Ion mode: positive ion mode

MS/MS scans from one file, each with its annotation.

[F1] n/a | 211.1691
[(55.0180,4),(55.0546,70) "C4H7+ (C9H16O2 lost)",(57.0337,9) "C3H5O+ (C10H18O lost)",(57.0702,60) "C4H9+ (C9H14O2 lost)",(67.0544,56) "C5H7+ (C8H16O2 lost)",(68.9548,36),(69.0700,27) "C5H9+ (C8H14O2 lost)",(71.0492,100) "C4H7O+ (C9H16O lost)",(71.0856,41) "C5H11+ (C8H12O2 lost)",(79.0542,21) "C6H7+ (C7H16O2 lost)",(81.0699,79) "C6H9+ (C7H14O2 lost)",(83.0491,13) "C5H7O+ (C8H16O lost)",(83.0855,29) "C6H11+ (C7H12O2 lost)",(85.0646,12) "C5H9O+ (C8H14O lost)",(85.1011,4),(91.0541,16) "C7H7+ (C6H16O2 lost)",(93.0698,14) "C7H9+ (C6H14O2 lost)",(95.0488,4) "C6H7O+ (C7H16O lost)",(95.0854,53) "C7H11+ (C6H12O2 lost)",(97.1010,9) "C7H13+ (C6H10O2 lost)",(101.0596,8) "C5H9O2+ (C8H14 lost)",(105.0698,10) "C8H9+ (C5H14O2 lost)",(107.0854,7) "C8H11+ (C5H12O2 lost)",(109.1010,28) "C8H13+ (C5H10O2 lost)",(111.0439,26) "C6H7O2+ (C7H16 lost)",(116.9661,9),(119.0854,9),(123.1165,12) "C9H15+ (C4H8O2 lost)",(133.1009,4) "C10H13+ (C3H10O2 lost)",(144.9613,3),(147.1168,3),(183.1744,72) "C12H23O+ (CO lost)",(194.1172,3),(195.1378,3),(195.1750,16),(211.1689,11) "C13H23O2+ precursor"]
Annotation: The ion is C13H23O2+. Confidence 1.00.

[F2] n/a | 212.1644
[(55.0180,9) "C3H3O+ (C9H19NO lost)",(55.0546,79) "C4H7+ (C8H15NO2 lost)",(57.0703,22) "C4H9+ (C8H13NO2 lost)",(67.0545,71) "C5H7+ (C7H15NO2 lost)",(69.0700,100) "C5H9+ (C7H13NO2 lost)",(69.9553,13),(69.9605,16),(71.0492,23) "C4H7O+ (C8H15NO lost)",(71.0856,12) "C5H11+ (C7H11NO2 lost)",(79.0542,34) "C6H7+ (C6H15NO2 lost)",(81.0702,79) "C6H9+ (C6H13NO2 lost)",(82.9420,31),(83.0855,90) "C6H11+ (C6H11NO2 lost)",(88.0758,21) "C4H10NO+ (C8H12O lost)",(91.0542,9) "C7H7+ (C5H15NO2 lost)",(93.0700,52) "C7H9+ (C5H13NO2 lost)",(95.0854,33) "C7H11+ (C5H11NO2 lost)",(97.0647,21) "C6H9O+ (C6H13NO lost)",(97.1012,9) "C7H13+ (C5H9NO2 lost)",(100.0758,12) "C5H10NO+ (C7H12O lost)",(107.0856,40) "C8H11+ (C4H11NO2 lost)",(109.1011,33) "C8H13+ (C4H9NO2 lost)",(111.0805,9) "C7H11O+ (C5H11NO lost)",(116.9661,64),(118.9631,73),(121.1016,11) "C9H13+ (C3H9NO2 lost)",(145.9615,13),(146.9578,42),(149.1322,60) "C11H17+ (CH5NO2 lost)",(166.1591,61) "C11H20N+ (CH2O2 lost)",(167.1430,12) "C11H19O+ (CH3NO lost)",(194.1178,16),(194.1536,13) "C12H20NO+ (H2O lost)",(195.1375,23) "C12H19O2+ (NH3 lost)",(196.0910,8),(212.1653,46) "C12H22NO2+ precursor"]
Annotation: The ion is C12H22NO2+. Confidence 1.00.
Chance of each structure: 12-amino-12-oxododecanoic acid, NC(=O)CCCCCCCCCCC(=O)O as [M+H-H2O]+ (in silico): 6%; azacyclotridecane-2,13-dione, O=C1CCCCCCCCCCC(=O)N1 as [M+H]+: 6%; other: 88%

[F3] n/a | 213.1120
[(55.0545,10) "C4H7+ (C7H10O4 lost)",(55.9348,11),(67.0545,8) "C5H7+ (C6H10O4 lost)",(71.0495,72) "C4H7O+ (C7H10O3 lost)",(71.9455,9),(72.0811,17),(81.0336,14) "C5H5O+ (C6H12O3 lost)",(82.9418,11),(83.0855,12) "C6H11+ (C5H6O4 lost)",(85.0285,9) "C4H5O2+ (C7H12O2 lost)",(85.0651,16) "C5H9O+ (C6H8O3 lost)",(88.0758,39),(91.0544,100) "C7H7+ (C4H10O4 lost)",(93.0699,33) "C7H9+ (C4H8O4 lost)",(95.0492,90) "C6H7O+ (C5H10O3 lost)",(99.0443,96) "C5H7O2+ (C6H10O2 lost)",(100.1123,11),(105.0447,17),(118.9631,47),(131.0855,31) "C10H11+ (CH6O4 lost)",(133.1025,9),(135.0805,8) "C9H11O+ (C2H6O3 lost)",(137.0602,10) "C8H9O2+ (C3H8O2 lost)",(141.0003,33),(146.9579,10),(149.0963,32) "C10H13O+ (CH2O2 + H2O lost)",(177.0919,10) "C11H13O2+ (2 H2O lost)",(194.1169,10),(195.1036,15)]
Annotation: The ion is C11H17O4+. Confidence 0.99.

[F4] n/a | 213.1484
[(55.0546,83) "C4H7+ (C8H14O3 lost)",(57.0702,62) "C4H9+ (C8H12O3 lost)",(67.0545,54) "C5H7+ (C7H14O3 lost)",(69.0700,100) "C5H9+ (C7H12O3 lost)",(71.0492,12) "C4H7O+ (C8H14O2 lost)",(71.0856,4) "C5H11+ (C7H10O3 lost)",(77.0389,5),(79.0543,42) "C6H7+ (C6H14O3 lost)",(81.0699,58) "C6H9+ (C6H12O3 lost)",(83.0491,15) "C5H7O+ (C7H14O2 lost)",(83.0856,71) "C6H11+ (C6H10O3 lost)",(85.0648,35) "C5H9O+ (C7H12O2 lost)",(88.0754,12),(91.0542,19) "C7H7+ (C5H14O3 lost)",(93.0699,64) "C7H9+ (C5H12O3 lost)",(95.0491,31),(95.0855,30) "C7H11+ (C5H10O3 lost)",(97.0648,27) "C6H9O+ (C6H12O2 lost)",(97.1010,16) "C7H13+ (C5H8O3 lost)",(105.0445,14),(105.0698,7) "C8H9+ (C4H12O3 lost)",(107.0854,31) "C8H11+ (C4H10O3 lost)",(109.1011,10) "C8H13+ (C4H8O3 lost)",(111.0801,15) "C7H11O+ (C5H10O2 lost)",(117.0702,5) "C9H9+ (C3H12O3 lost)",(118.9628,7),(121.1009,15) "C9H13+ (C3H8O3 lost)",(125.0959,4) "C8H13O+ (C4H8O2 lost)",(131.0859,3) "C10H11+ (C2H10O3 lost)",(135.0806,4),(135.1170,15) "C10H15+ (C2H6O3 lost)",(141.0004,9),(149.1324,30) "C11H17+ (CH2O2 + H2O lost)",(159.1157,7),(177.1273,11),(196.1420,4)]
Annotation: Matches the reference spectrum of Dodecanedioic acid. Formula C12H22O4, ion [M+H-H2O]+, structure O=C(O)CCCCCCCCCCC(=O)O. Shorthand FA 12:1;O2. Chain, branch and double-bond positions are not determined.

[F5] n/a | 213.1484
[(50.0715,3),(55.0547,18) "C4H7+ (C8H14O3 lost)",(57.0702,49) "C4H9+ (C8H12O3 lost)",(67.0543,43) "C5H7+ (C7H14O3 lost)",(69.0701,12) "C5H9+ (C7H12O3 lost)",(77.0096,3),(79.0541,27) "C6H7+ (C6H14O3 lost)",(81.0698,33) "C6H9+ (C6H12O3 lost)",(82.9416,7),(83.0490,11) "C5H7O+ (C7H14O2 lost)",(83.0854,6) "C6H11+ (C6H10O3 lost)",(85.1012,100) "C6H13+ (C6H8O3 lost)",(88.0756,32),(93.0700,27) "C7H9+ (C5H12O3 lost)",(95.0490,39) "C6H7O+ (C6H14O2 lost)",(95.0854,33) "C7H11+ (C5H10O3 lost)",(105.0445,19),(107.0854,10) "C8H11+ (C4H10O3 lost)",(108.9472,3),(109.1010,3),(113.0962,100) "C7H13O+ (C5H8O2 lost)",(115.9502,2),(118.9630,31),(121.1011,3),(131.9535,3),(141.0007,13),(146.9581,10),(149.1325,6) "C11H17+ (CH2O2 + H2O lost)",(153.1273,47) "C10H17O+ (C2H4O2 lost)",(158.0262,3),(165.8587,2),(194.1179,12),(195.0712,3),(195.1043,4),(195.1376,4),(213.1476,14) "C12H21O3+ precursor"]
Annotation: The ion is C12H21O3+. Confidence 0.99.

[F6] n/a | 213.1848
[(55.0545,27) "C4H7+ (C9H18O2 lost)",(57.0337,4) "C3H5O+ (C10H20O lost)",(57.0700,7) "C4H9+ (C9H16O2 lost)",(67.0543,46) "C5H7+ (C8H18O2 lost)",(69.0700,28) "C5H9+ (C8H16O2 lost)",(71.0492,20) "C4H7O+ (C9H18O lost)",(79.0542,20) "C6H7+ (C7H18O2 lost)",(81.0698,78) "C6H9+ (C7H16O2 lost)",(83.0855,19) "C6H11+ (C7H14O2 lost)",(85.0648,5) "C5H9O+ (C8H16O lost)",(88.0757,3),(91.0540,6) "C7H7+ (C6H18O2 lost)",(93.0698,28) "C7H9+ (C6H16O2 lost)",(95.0489,5) "C6H7O+ (C7H18O lost)",(95.0854,100) "C7H11+ (C6H14O2 lost)",(97.1010,8) "C7H13+ (C6H12O2 lost)",(99.0803,3),(105.0452,4),(105.0698,2),(107.0853,19) "C8H11+ (C5H14O2 lost)",(109.1012,15) "C8H13+ (C5H12O2 lost)",(111.0805,2),(113.0959,2),(121.1010,21),(135.1166,15) "C10H15+ (C3H10O2 lost)",(137.1320,5) "C10H17+ (C3H8O2 lost)",(141.0007,3),(162.9711,3),(164.9503,3),(177.1637,8) "C13H21+ (2 H2O lost)",(182.9606,1),(190.9660,2),(195.1377,5),(195.1744,7) "C13H23O+ (H2O lost)",(208.9768,2),(213.1847,34) "C13H25O2+ precursor"]
Annotation: The ion is C13H25O2+. Confidence 1.00.

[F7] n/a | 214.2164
[(55.0546,13) "C4H7+ (C9H21NO lost)",(57.0337,2) "C3H5O+ (C10H23N lost)",(57.0702,23) "C4H9+ (C9H19NO lost)",(67.0545,13) "C5H7+ (C8H21NO lost)",(68.9419,15),(69.0700,15) "C5H9+ (C8H19NO lost)",(71.0492,3) "C4H7O+ (C9H21N lost)",(71.0857,6) "C5H11+ (C8H17NO lost)",(74.0601,8) "C3H8NO+ (C10H20 lost)",(79.0541,3) "C6H7+ (C7H21NO lost)",(81.0699,16) "C6H9+ (C7H19NO lost)",(83.0490,2) "C5H7O+ (C8H21N lost)",(83.0855,6) "C6H11+ (C7H17NO lost)",(88.0757,29) "C4H10NO+ (C9H18 lost)",(95.0492,15),(95.0852,18) "C7H11+ (C6H17NO lost)",(97.1010,3) "C7H13+ (C6H15NO lost)",(102.0913,14) "C5H12NO+ (C8H16 lost)",(105.0446,5),(105.0697,2),(109.1010,7) "C8H13+ (C5H15NO lost)",(117.0695,2),(119.0853,3),(131.0854,6),(141.0004,5),(145.1015,3),(162.9715,17),(164.9503,8),(180.0674,4),(182.9608,5),(190.9664,10),(194.1174,10),(195.1039,3),(195.1378,8),(195.1752,6),(214.2164,100) "C13H28NO+ precursor"]
Annotation: Ion C13H28NO+, likely [M+H]+ of C13H27NO; structure open. Confidence 0.97.
Chance of each structure for C13H27NO [M+H]+: Tridecanamide, CCCCCCCCCCCCC(N)=O: 28%; other: 72%

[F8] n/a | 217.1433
[(55.0548,37) "C4H7+ (C7H14O4 lost)",(69.0701,7) "C5H9+ (C6H12O4 lost)",(75.9274,6),(83.0491,65) "C5H7O+ (C6H14O3 lost)",(83.0856,6) "C6H11+ (C5H10O4 lost)",(87.9382,6),(101.0597,25) "C5H9O2+ (C6H12O2 lost)",(105.0698,7) "C8H9+ (C3H12O4 lost)",(111.0441,82) "C6H7O2+ (C5H14O2 lost)",(113.0603,8) "C6H9O2+ (C5H12O2 lost)",(113.0791,6),(124.1435,6),(129.0547,10) "C6H9O3+ (C5H12O lost)",(129.0697,22) "C10H9+ (CH12O4 lost)",(155.0702,100) "C8H11O3+ (C3H10O lost)",(169.0349,8),(173.0811,37) "C8H13O4+ (C3H8 lost)",(194.1179,9),(194.9093,11),(195.1047,7),(195.1384,8),(195.9963,7),(212.9520,6)]
Annotation: Ion C11H21O4+, likely [M+H]+ of C11H20O4; structure open. Confidence 0.92.

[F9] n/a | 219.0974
[(55.9347,2),(56.0498,7) "C3H6N+ (C5H9NO5 lost)",(56.9651,3),(67.0543,1),(70.0288,1) "C3H4NO+ (C5H11NO4 lost)",(72.9371,1),(79.0542,2),(82.0651,1) "C5H8N+ (C3H7NO5 lost)",(84.0444,100) "C4H6NO+ (C4H9NO4 lost)",(84.0807,1) "C5H10N+ (C3H5NO5 lost)",(90.0550,42) "C3H8NO2+ (C5H7NO3 lost)",(102.0550,2) "C4H8NO2+ (C4H7NO3 lost)",(105.0695,2),(110.0601,1) "C6H8NO+ (C2H7NO4 lost)",(119.0854,4),(121.1009,2),(128.0705,4) "C6H10NO2+ (C2H5NO3 lost)",(130.0499,18) "C5H8NO3+ (C3H7NO2 lost)",(133.1012,4),(145.1005,1),(156.0656,25) "C7H10NO3+ (CH5NO2 lost)",(161.1323,1),(194.1175,2),(194.9415,3),(195.0877,1),(195.9969,4),(196.0447,4),(202.0712,10) "C8H12NO5+ (NH3 lost)",(203.1431,16)]
Annotation: [M+H]+ of C8H14N2O5. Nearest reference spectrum Gamma-Glutamylalanine, CC(NC(=O)CCC(N)C(=O)O)C(=O)O; the fit is partial, so an isomer is as likely.

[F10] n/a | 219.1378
[(55.0184,18) "C3H3O+ (C11H16O lost)",(55.0545,18) "C4H7+ (C10H12O2 lost)",(67.0543,50) "C5H7+ (C9H12O2 lost)",(69.0700,18) "C5H9+ (C9H10O2 lost)",(79.0543,100) "C6H7+ (C8H12O2 lost)",(81.0700,45) "C6H9+ (C8H10O2 lost)",(91.0544,87) "C7H7+ (C7H12O2 lost)",(93.0700,56) "C7H9+ (C7H10O2 lost)",(95.0492,30) "C6H7O+ (C8H12O lost)",(95.0855,27) "C7H11+ (C7H8O2 lost)",(97.0646,25) "C6H9O+ (C8H10O lost)",(105.0447,14),(105.0700,67) "C8H9+ (C6H10O2 lost)",(106.0652,29),(107.0491,19) "C7H7O+ (C7H12O lost)",(107.0854,28) "C8H11+ (C6H8O2 lost)",(109.0649,13) "C7H9O+ (C7H10O lost)",(117.0698,60) "C9H9+ (C5H10O2 lost)",(119.0856,44) "C9H11+ (C5H8O2 lost)",(121.0650,38) "C8H9O+ (C6H10O lost)",(121.1013,28) "C9H13+ (C5H6O2 lost)",(123.0803,20) "C8H11O+ (C6H8O lost)",(129.0699,18) "C10H9+ (C4H10O2 lost)",(131.0856,49) "C10H11+ (C4H8O2 lost)",(133.1010,20) "C10H13+ (C4H6O2 lost)",(135.0806,74) "C9H11O+ (C5H8O lost)",(135.1169,12) "C10H15+ (C4H4O2 lost)",(145.1014,23) "C11H13+ (C3H6O2 lost)",(155.0851,17) "C12H11+ (C2H8O2 lost)",(157.1008,17) "C12H13+ (C2H6O2 lost)",(159.1171,36) "C12H15+ (C2H4O2 lost)",(173.1326,33) "C13H17+ (CH2O2 lost)",(183.1161,29) "C14H15+ (2 H2O lost)",(201.1270,55) "C14H17O+ (H2O lost)",(203.1434,65),(219.1400,45) "C14H19O2+ precursor"]
Annotation: The ion is C14H19O2+. Confidence 1.00.

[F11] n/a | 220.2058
[(67.0543,1),(69.0701,1),(79.0542,1),(81.0700,1),(91.0542,2) "C7H7+ (C8H19N lost)",(93.0698,1),(95.0491,1),(95.0854,1),(105.0699,1),(107.0729,10) "C7H9N+•",(109.1012,1),(111.0805,1),(115.0542,1),(119.0857,1),(121.0648,1),(121.0886,6) "C8H11N+•",(122.0600,1),(133.1008,1),(134.0963,43) "C9H12N+ (C6H14 lost)",(135.1044,26) "C9H13N+•",(136.1128,3) "C9H14N+ (C6H12 lost)",(137.0962,1),(195.1370,1),(204.1463,1),(220.2057,100) "C15H26N+ precursor"]
Annotation: The ion is C15H26N+. Confidence 0.99.

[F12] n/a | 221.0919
[(58.0655,15) "C3H8N+ (C8H5NO3 lost)",(69.0700,6) "C5H9+ (C6H4N2O3 lost)",(70.0093,15),(78.9496,5),(79.0541,8) "C6H7+ (C5H6N2O3 lost)",(80.9449,6),(84.8690,4),(91.0539,8) "C7H7+ (C4H6N2O3 lost)",(93.0697,5) "C7H9+ (C4H4N2O3 lost)",(99.0439,9) "C5H7O2+ (C6H6N2O lost)",(107.0856,6) "C8H11+ (C3H2N2O3 lost)",(109.1019,5) "C8H13+ (C3N2O3 lost)",(111.0802,10) "C7H11O+ (C4H2N2O2 lost)",(116.9661,9),(121.0646,9) "C8H9O+ (C3H4N2O2 lost)",(130.0649,100) "C9H8N+ (C2H5NO3 lost)",(132.0443,66) "C8H6NO+ (C3H7NO2 lost)",(133.1008,4) "C10H13+ (CN2O3 lost)",(135.0429,4),(155.0016,9),(157.0756,10) "C10H9N2+ (CH2O2 + H2O lost)",(158.0598,70) "C10H8NO+ (CH5NO2 lost)",(163.0383,17) "C9H7O3+ (C2H6N2 lost)",(175.0866,81) "C10H11N2O+ (CH2O2 lost)",(188.0936,21),(193.1575,5),(194.1172,76),(195.0874,20),(195.9958,9),(196.1331,8),(196.9320,23),(216.8920,6),(221.0926,7) "C11H13N2O3+ precursor"]
Annotation: Ion C11H13N2O3+, likely [M+H]+ of C11H12N2O3; structure open. Confidence 0.90.
Chance of each structure for C11H12N2O3 [M+H]+: Oxindolylalanine, NC(CC1C(=O)Nc2ccccc21)C(=O)O: 51%; O=C(O)C1CC2c3ccccc3NOC2N1: 5%; other: 44%

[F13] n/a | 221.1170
[(55.0182,62) "C3H3O+ (C10H14O2 lost)",(55.0545,27) "C4H7+ (C9H10O3 lost)",(57.0701,39) "C4H9+ (C9H8O3 lost)",(67.0544,71) "C5H7+ (C8H10O3 lost)",(69.0701,29) "C5H9+ (C8H8O3 lost)",(71.0491,9) "C4H7O+ (C9H10O2 lost)",(71.0855,17) "C5H11+ (C8H6O3 lost)",(79.0543,56) "C6H7+ (C7H10O3 lost)",(81.0699,100) "C6H9+ (C7H8O3 lost)",(83.0490,21) "C5H7O+ (C8H10O2 lost)",(83.0854,17) "C6H11+ (C7H6O3 lost)",(91.0542,59) "C7H7+ (C6H10O3 lost)",(93.0698,25) "C7H9+ (C6H8O3 lost)",(95.0491,57) "C6H7O+ (C7H10O2 lost)",(95.0856,56) "C7H11+ (C6H6O3 lost)",(105.0698,40) "C8H9+ (C5H8O3 lost)",(107.0852,18) "C8H11+ (C5H6O3 lost)",(109.0648,30) "C7H9O+ (C6H8O2 lost)",(109.1011,24) "C8H13+ (C5H4O3 lost)",(111.0803,18) "C7H11O+ (C6H6O2 lost)",(119.0853,26) "C9H11+ (C4H6O3 lost)",(121.0645,24) "C8H9O+ (C5H8O2 lost)",(121.1010,9) "C9H13+ (C4H4O3 lost)",(123.0803,15) "C8H11O+ (C5H6O2 lost)",(133.1010,22) "C10H13+ (C3H4O3 lost)",(137.0596,25) "C8H9O2+ (C5H8O lost)",(137.0957,6) "C9H13O+ (C4H4O2 lost)",(147.1165,7) "C11H15+ (C2H2O3 lost)",(161.0960,36) "C11H13O+ (C2H4O2 lost)",(165.0549,34) "C9H9O3+ (C4H8 lost)",(175.1475,7),(179.1069,39) "C11H15O2+ (C2H2O lost)",(194.1172,11),(195.1378,10),(195.1744,8),(221.1167,19) "C13H17O3+ precursor"]
Annotation: The ion is C13H17O3+. Confidence 0.99.

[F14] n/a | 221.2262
[(55.0547,29) "C4H7+ (C12H22 lost)",(57.0702,15) "C4H9+ (C12H20 lost)",(67.0545,100) "C5H7+ (C11H22 lost)",(68.9894,64),(69.0700,22) "C5H9+ (C11H20 lost)",(79.0543,15) "C6H7+ (C10H22 lost)",(81.0700,86) "C6H9+ (C10H20 lost)",(83.0855,24) "C6H11+ (C10H18 lost)",(91.0544,22),(93.0701,13) "C7H9+ (C9H20 lost)",(95.0491,5),(95.0856,97) "C7H11+ (C9H18 lost)",(97.1015,4) "C7H13+ (C9H16 lost)",(105.0701,12),(107.0854,15) "C8H11+ (C8H18 lost)",(109.0653,5),(109.1013,42) "C8H13+ (C8H16 lost)",(111.0804,31),(119.0855,6),(121.0649,28),(123.0797,4),(123.1169,7) "C9H15+ (C7H14 lost)",(133.1016,4),(134.9226,3),(135.0803,8),(137.0959,7),(153.0911,16),(153.9807,3),(165.0910,5),(175.1486,11),(193.1595,15),(194.1179,8),(195.1043,5),(195.1227,14),(195.1741,5),(206.7603,4)]
Annotation: The ion is C16H29+. Confidence 1.00.

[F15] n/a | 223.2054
[(55.0545,43) "C4H7+ (C11H20O lost)",(57.0701,25) "C4H9+ (C11H18O lost)",(67.0543,67) "C5H7+ (C10H20O lost)",(69.0699,50) "C5H9+ (C10H18O lost)",(71.0491,17) "C4H7O+ (C11H20 lost)",(79.0542,100) "C6H7+ (C9H20O lost)",(81.0335,68) "C5H5O+ (C10H22 lost)",(81.0698,67) "C6H9+ (C9H18O lost)",(83.0491,28) "C5H7O+ (C10H20 lost)",(83.0855,24) "C6H11+ (C9H16O lost)",(85.1011,27) "C6H13+ (C9H14O lost)",(91.0539,51) "C7H7+ (C8H20O lost)",(93.0698,94) "C7H9+ (C8H18O lost)",(95.0491,52) "C6H7O+ (C9H20 lost)",(95.0854,51) "C7H11+ (C8H16O lost)",(96.9376,26),(97.0648,28) "C6H9O+ (C9H18 lost)",(105.0697,23) "C8H9+ (C7H18O lost)",(107.0853,49) "C8H11+ (C7H16O lost)",(109.0644,16) "C7H9O+ (C8H18 lost)",(109.1011,23) "C8H13+ (C7H14O lost)",(113.0959,19) "C7H13O+ (C8H14 lost)",(114.9479,29),(119.0852,17) "C9H11+ (C6H16O lost)",(121.0647,18),(121.1010,29) "C9H13+ (C6H14O lost)",(132.9586,30),(135.0804,32),(155.9747,66),(156.9823,20),(163.1480,15) "C12H19+ (C3H8O lost)",(177.9561,38),(187.1477,15),(195.1375,30),(195.1744,31) "C13H23O+ (C2H4 lost)",(200.9723,21)]
Annotation: Ion C15H27O+, likely [M+H]+ of C15H26O; structure open. Confidence 1.00.
Chance of each structure for C15H26O [M+H]+: nerolidol, C=CC(C)(O)CCC=C(C)CCC=C(C)C: 20%; Bisabolol, CC(C)=CCCC(C)(O)C1CC=C(C)CC1: 7%; 6,9-Pentadecadien-2-one, CCCCCC=CCC=CCCCC(C)=O: 3%; other: 70%

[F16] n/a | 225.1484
[(55.0545,31) "C4H7+ (C9H14O3 lost)",(57.0337,40) "C3H5O+ (C10H16O2 lost)",(67.0543,77) "C5H7+ (C8H14O3 lost)",(70.0956,24),(71.0491,19) "C4H7O+ (C9H14O2 lost)",(79.0543,70) "C6H7+ (C7H14O3 lost)",(80.9450,20),(81.0698,77) "C6H9+ (C7H12O3 lost)",(83.0488,38) "C5H7O+ (C8H14O2 lost)",(83.0854,12) "C6H11+ (C7H10O3 lost)",(85.0650,20) "C5H9O+ (C8H12O2 lost)",(91.0542,47) "C7H7+ (C6H14O3 lost)",(93.0698,44) "C7H9+ (C6H12O3 lost)",(95.0490,18) "C6H7O+ (C7H14O2 lost)",(95.0854,51) "C7H11+ (C6H10O3 lost)",(97.0647,8) "C6H9O+ (C7H12O2 lost)",(105.0338,25) "C7H5O+ (C6H16O2 lost)",(105.0699,36) "C8H9+ (C5H12O3 lost)",(107.0851,31) "C8H11+ (C5H10O3 lost)",(109.1011,8) "C8H13+ (C5H8O3 lost)",(111.0440,58) "C6H7O2+ (C7H14O lost)",(116.9660,51),(119.0856,22) "C9H11+ (C4H10O3 lost)",(121.1011,34) "C9H13+ (C4H8O3 lost)",(125.0957,39) "C8H13O+ (C5H8O2 lost)",(131.0853,12) "C10H11+ (C3H10O3 lost)",(156.9962,9),(157.9985,15),(158.9944,10),(161.1322,25) "C12H17+ (CH2O2 + H2O lost)",(194.1167,11),(195.1373,12) "C12H19O2+ (CH2O lost)",(196.0899,8),(196.9042,19),(197.1532,35) "C12H21O2+ (CO lost)",(225.1487,100) "C13H21O3+ precursor"]
Annotation: The ion is C13H21O3+. Confidence 1.00.

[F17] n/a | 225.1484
[(55.0181,16) "C3H3O+ (C10H18O2 lost)",(55.0545,23) "C4H7+ (C9H14O3 lost)",(57.0703,12) "C4H9+ (C9H12O3 lost)",(67.0544,40) "C5H7+ (C8H14O3 lost)",(69.0700,16) "C5H9+ (C8H12O3 lost)",(71.0489,19) "C4H7O+ (C9H14O2 lost)",(71.0858,21) "C5H11+ (C8H10O3 lost)",(72.9370,15),(79.0543,15) "C6H7+ (C7H14O3 lost)",(80.9450,17),(81.0698,70) "C6H9+ (C7H12O3 lost)",(83.0489,20) "C5H7O+ (C8H14O2 lost)",(83.0853,13) "C6H11+ (C7H10O3 lost)",(91.0541,16) "C7H7+ (C6H14O3 lost)",(93.0701,11) "C7H9+ (C6H12O3 lost)",(95.0492,14) "C6H7O+ (C7H14O2 lost)",(95.0854,66) "C7H11+ (C6H10O3 lost)",(99.0798,15) "C6H11O+ (C7H10O2 lost)",(105.0333,15) "C7H5O+ (C6H16O2 lost)",(105.0695,12) "C8H9+ (C5H12O3 lost)",(107.0855,13) "C8H11+ (C5H10O3 lost)",(109.0648,12) "C7H9O+ (C6H12O2 lost)",(116.9662,12),(117.9655,14),(143.1629,10),(154.0632,47) "C8H10O3+•",(161.1550,10),(165.1270,12) "C11H17O+ (C2H4O2 lost)",(179.1427,13) "C12H19O+ (CH2O2 lost)",(183.1379,100) "C11H19O2+ (C2H2O lost)",(194.1182,19),(195.1040,15),(195.1388,15) "C12H19O2+ (CH2O lost)",(207.1376,39) "C13H19O2+ (H2O lost)",(225.1490,97) "C13H21O3+ precursor"]
Annotation: The ion is C13H21O3+. Confidence 0.99.

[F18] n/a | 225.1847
[(55.0182,24) "C3H3O+ (C11H22O lost)",(55.0546,25) "C4H7+ (C10H18O2 lost)",(57.0702,8) "C4H9+ (C10H16O2 lost)",(67.0544,54) "C5H7+ (C9H18O2 lost)",(69.0700,20) "C5H9+ (C9H16O2 lost)",(71.0493,26) "C4H7O+ (C10H18O lost)",(71.0856,62) "C5H11+ (C9H14O2 lost)",(73.0468,6),(79.0543,23) "C6H7+ (C8H18O2 lost)",(81.0336,7) "C5H5O+ (C9H20O lost)",(81.0699,60) "C6H9+ (C8H16O2 lost)",(83.0493,19) "C5H7O+ (C9H18O lost)",(83.0855,8) "C6H11+ (C8H14O2 lost)",(85.0649,14) "C5H9O+ (C9H16O lost)",(91.0542,15) "C7H7+ (C7H18O2 lost)",(93.0698,20) "C7H9+ (C7H16O2 lost)",(95.0491,23) "C6H7O+ (C8H18O lost)",(95.0855,53) "C7H11+ (C7H14O2 lost)",(97.0647,14) "C6H9O+ (C8H16O lost)",(99.0804,48) "C6H11O+ (C8H14O lost)",(105.0698,15) "C8H9+ (C6H16O2 lost)",(107.0858,7) "C8H11+ (C6H14O2 lost)",(109.0647,17) "C7H9O+ (C7H16O lost)",(111.0804,8) "C7H11O+ (C7H14O lost)",(119.0855,8) "C9H11+ (C5H14O2 lost)",(121.1015,6) "C9H13+ (C5H12O2 lost)",(125.0596,7) "C7H9O2+ (C7H16 lost)",(154.0632,36),(165.1271,9) "C11H17O+ (C3H8O lost)",(179.1432,15) "C12H19O+ (C2H6O lost)",(183.1380,100) "C11H19O2+ (C3H6 lost)",(195.1043,7),(195.1386,15) "C12H19O2+ (C2H6 lost)",(197.1530,9) "C12H21O2+ (C2H4 lost)",(207.1386,19),(211.0094,18)]
Annotation: The ion is C14H25O2+. Confidence 1.00.
